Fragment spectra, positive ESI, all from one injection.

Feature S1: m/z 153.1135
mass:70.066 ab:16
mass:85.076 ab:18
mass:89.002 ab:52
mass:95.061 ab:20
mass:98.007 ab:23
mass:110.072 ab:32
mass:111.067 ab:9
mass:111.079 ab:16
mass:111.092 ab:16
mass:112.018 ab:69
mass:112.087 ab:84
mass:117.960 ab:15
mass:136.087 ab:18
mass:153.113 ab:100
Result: Ion formula C7H13N4+; adduct and structure open. Elutes at 555 s.

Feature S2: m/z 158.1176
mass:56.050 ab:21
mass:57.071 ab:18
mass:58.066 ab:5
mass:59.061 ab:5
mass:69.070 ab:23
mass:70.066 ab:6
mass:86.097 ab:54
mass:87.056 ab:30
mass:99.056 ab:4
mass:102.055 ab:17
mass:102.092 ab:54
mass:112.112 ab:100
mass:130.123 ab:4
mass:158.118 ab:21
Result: Likely formula C8H15NO2 ([M+H]+, ion C8H16NO2+). Class: Carboxylic acids and derivatives. Elutes at 556 s.

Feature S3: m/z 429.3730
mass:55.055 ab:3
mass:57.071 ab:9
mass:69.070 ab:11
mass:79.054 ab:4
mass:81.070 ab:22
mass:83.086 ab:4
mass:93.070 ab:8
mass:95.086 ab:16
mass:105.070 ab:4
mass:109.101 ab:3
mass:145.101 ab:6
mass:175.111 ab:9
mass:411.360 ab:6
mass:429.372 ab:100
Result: Likely formula C29H48O2 ([M+H]+, ion C29H49O2+). Class: Steroids and steroid derivatives. Elutes at 560 s.
Chance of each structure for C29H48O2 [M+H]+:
- CCC(CCC(C)C1CCC2C3C(=O)C=C4CC(O)CCC4(C)C3CCC12C)C(C)C: 46%
- Stigmastane-3,6-dione, CCC(CCC(C)C1CCC2C3CC(=O)C4CC(=O)CCC4(C)C3CCC12C)C(C)C: 8%
- CCC(CCC(C)C1CCC2C3C(C=O)=C4CC(O)CCC4(C)C3CCC12C)C(C)C: 4%
- CCC(CCC(C)C1CCC2C3C(=O)C(=O)C4CCCCC4(C)C3CCC12C)C(C)C: 3%
- not listed: 39%

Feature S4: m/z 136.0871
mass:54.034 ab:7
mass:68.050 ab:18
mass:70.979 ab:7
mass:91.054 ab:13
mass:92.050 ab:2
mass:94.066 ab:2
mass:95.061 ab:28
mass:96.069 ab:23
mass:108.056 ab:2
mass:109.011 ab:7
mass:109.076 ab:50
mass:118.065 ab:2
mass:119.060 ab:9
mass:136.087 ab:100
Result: Ion formula C7H10N3+; adduct and structure open. Elutes at 561 s.

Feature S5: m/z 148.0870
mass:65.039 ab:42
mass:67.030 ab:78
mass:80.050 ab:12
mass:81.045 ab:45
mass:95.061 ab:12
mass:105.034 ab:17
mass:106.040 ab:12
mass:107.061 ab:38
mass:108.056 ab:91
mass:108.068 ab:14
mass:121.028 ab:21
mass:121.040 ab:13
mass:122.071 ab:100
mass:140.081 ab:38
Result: Best ion formula, uncertain: C8H10N3+. Elutes at 562 s.

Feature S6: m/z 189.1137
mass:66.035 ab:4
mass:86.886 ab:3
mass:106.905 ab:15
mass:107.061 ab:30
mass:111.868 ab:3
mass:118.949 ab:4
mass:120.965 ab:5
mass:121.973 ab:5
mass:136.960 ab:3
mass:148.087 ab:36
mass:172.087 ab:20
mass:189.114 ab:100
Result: Ion formula C10H13N4+; adduct and structure open. Elutes at 564 s.

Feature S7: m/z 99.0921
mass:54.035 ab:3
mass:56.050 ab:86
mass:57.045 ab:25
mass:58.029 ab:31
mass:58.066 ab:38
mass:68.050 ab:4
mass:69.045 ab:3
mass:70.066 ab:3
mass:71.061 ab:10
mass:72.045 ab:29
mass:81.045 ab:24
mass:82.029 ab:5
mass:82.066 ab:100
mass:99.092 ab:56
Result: Ion formula C5H11N2+; adduct and structure open. Elutes at 565 s.

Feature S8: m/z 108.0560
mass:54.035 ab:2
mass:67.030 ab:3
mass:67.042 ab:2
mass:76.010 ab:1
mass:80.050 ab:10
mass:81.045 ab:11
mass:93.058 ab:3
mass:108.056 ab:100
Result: Likely formula C5H5N3 ([M+H]+, ion C5H6N3+). Elutes at 568 s.
Chance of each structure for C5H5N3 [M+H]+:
- 1-Methyl-1H-imidazole-4-carbonitrile, Cn1cnc(C#N)c1: 4%
- 3-methylpyrazole-1-carbonitrile, Cc1ccn(C#N)n1: 4%
- 1-methylimidazole-2-carbonitrile, Cn1ccnc1C#N: 4%
- not listed: 88%

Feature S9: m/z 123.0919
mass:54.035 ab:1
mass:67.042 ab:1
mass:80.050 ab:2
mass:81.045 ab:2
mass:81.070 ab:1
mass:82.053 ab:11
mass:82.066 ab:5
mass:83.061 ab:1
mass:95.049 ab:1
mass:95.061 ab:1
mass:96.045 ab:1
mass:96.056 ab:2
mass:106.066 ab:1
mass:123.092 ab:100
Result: Ion formula C7H11N2+; adduct and structure open. Elutes at 571 s.

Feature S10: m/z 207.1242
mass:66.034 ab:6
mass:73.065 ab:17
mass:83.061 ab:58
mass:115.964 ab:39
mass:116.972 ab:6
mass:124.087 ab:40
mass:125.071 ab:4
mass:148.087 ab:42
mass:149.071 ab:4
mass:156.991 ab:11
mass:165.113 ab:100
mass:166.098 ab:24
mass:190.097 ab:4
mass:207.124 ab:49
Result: Ion formula C10H15N4O+; adduct and structure open. Elutes at 572 s.

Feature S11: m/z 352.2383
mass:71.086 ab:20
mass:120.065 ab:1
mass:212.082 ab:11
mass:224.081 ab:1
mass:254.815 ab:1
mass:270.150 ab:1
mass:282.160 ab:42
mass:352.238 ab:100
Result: Best structure, with high confidence: CCC(C)(C)c1cc(-n2nc3ccccc3n2)c(O)c(C(C)(C)CC)c1 (C22H29N3O, [M+H]+). Class: Azoles. Elutes at 573 s.
Chance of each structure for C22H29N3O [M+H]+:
- CCC(C)(C)c1cc(-n2nc3ccccc3n2)c(O)c(C(C)(C)CC)c1: 94%
- not listed: 6%

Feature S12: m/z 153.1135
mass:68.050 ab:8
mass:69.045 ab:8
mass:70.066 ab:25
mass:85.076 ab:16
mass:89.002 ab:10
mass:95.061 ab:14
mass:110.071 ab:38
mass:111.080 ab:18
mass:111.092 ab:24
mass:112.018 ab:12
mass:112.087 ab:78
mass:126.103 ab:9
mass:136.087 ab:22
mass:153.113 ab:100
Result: Ion formula C7H13N4+; adduct and structure open. Elutes at 576 s.

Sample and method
Mass spectrometer: Q Exactive Plus
Material: backyard soil
State: CA
Method: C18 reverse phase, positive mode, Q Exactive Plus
Setting: city: Rio Linda
Extract: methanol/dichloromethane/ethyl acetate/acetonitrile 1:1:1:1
Study: Universtiy of Oklahoma USA soils 2019
